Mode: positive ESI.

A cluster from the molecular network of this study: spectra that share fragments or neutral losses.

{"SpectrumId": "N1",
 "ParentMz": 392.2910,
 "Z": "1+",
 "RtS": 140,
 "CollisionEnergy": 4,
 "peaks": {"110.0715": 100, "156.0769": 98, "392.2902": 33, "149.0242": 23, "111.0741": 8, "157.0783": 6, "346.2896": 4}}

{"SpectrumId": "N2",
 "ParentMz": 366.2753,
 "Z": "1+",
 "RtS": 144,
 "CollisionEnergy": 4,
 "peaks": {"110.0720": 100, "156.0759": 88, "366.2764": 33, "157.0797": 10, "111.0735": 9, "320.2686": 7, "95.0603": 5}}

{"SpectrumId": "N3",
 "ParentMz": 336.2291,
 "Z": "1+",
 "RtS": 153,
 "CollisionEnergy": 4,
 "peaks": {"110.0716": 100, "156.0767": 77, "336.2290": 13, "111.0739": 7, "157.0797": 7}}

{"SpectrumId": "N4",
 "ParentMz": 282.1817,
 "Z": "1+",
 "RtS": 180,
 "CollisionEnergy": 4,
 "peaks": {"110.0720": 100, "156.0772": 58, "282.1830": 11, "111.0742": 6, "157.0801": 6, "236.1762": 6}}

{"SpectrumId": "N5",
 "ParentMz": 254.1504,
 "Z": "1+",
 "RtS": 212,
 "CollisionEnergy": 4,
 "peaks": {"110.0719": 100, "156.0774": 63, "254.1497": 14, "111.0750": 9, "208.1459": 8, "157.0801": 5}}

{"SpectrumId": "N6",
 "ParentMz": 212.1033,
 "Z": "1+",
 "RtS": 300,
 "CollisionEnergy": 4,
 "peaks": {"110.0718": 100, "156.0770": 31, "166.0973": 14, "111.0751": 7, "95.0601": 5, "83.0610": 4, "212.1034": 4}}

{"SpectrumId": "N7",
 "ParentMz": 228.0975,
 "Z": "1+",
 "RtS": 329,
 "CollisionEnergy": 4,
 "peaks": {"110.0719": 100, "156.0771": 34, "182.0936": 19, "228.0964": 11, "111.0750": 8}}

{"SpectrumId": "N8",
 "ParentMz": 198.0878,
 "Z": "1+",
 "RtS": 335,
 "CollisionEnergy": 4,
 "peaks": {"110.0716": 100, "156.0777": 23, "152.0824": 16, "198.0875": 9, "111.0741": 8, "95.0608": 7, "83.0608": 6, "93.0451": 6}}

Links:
N2 = N3 +C2H6 (30.0462)
N2 = N4 +C6H12 (84.0936)
N2 = N5 +C8H16 (112.1249)
N3 = N6 +C9H16 (124.1259)
N1 = N3 +C4H8 (56.0619)
N4 = N8 +C6H12 (84.0939)
N7 = N6 +O (15.9942)

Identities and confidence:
N2: Putatively His-C14:0 (C20H35N3O3, [M+H]+): CCCCCCCCCCCCCC(=O)NC(Cc1ncc[nH]1)C(=O)O Could also be C14:0 N-Acyl Histidine.
N3: Ion C18H30N3O3+, likely [M+H]+ of C18H29N3O3; structure open. Class: Carboxylic acids and derivatives. Confidence 0.99.
N4: [M+H]+ of C14H23N3O3: 3-(1H-imidazol-5-yl)-2-(octanoylamino)propanoic acid, CCCCCCCC(=O)NC(Cc1cnc[nH]1)C(=O)O, or an isomer much like it. Class: Carboxylic acids and derivatives. Confidence 0.90.
N5: [M+H]+ of C12H19N3O3: 2-(hexanoylamino)-3-(1H-imidazol-5-yl)propanoic acid, CCCCCC(=O)NC(Cc1cnc[nH]1)C(=O)O, or an isomer much like it. Class: Carboxylic acids and derivatives.
N6: Ion C9H14N3O3+, likely [M+H]+ of C9H13N3O3; structure open. Class: Carboxylic acids and derivatives.
N1: Ion C22H38N3O3+, likely [M+H]+ of C22H37N3O3; structure open.
N8: Level 2: N-Acetylhistidine | C8H11N3O3 | [M+H]+ | CC(=O)NC(Cc1cnc[nH]1)C(=O)O
N7: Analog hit: a known compound | CCC(=O)NC(Cc1c[nH]cn1)C(=O)O | [M+H]+ | delta +15.9949 | +O. (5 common, 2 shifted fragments) Formula C9H13N3O4, [M+H]+. Suggests an extra oxygen (hydroxylated or oxidized form).
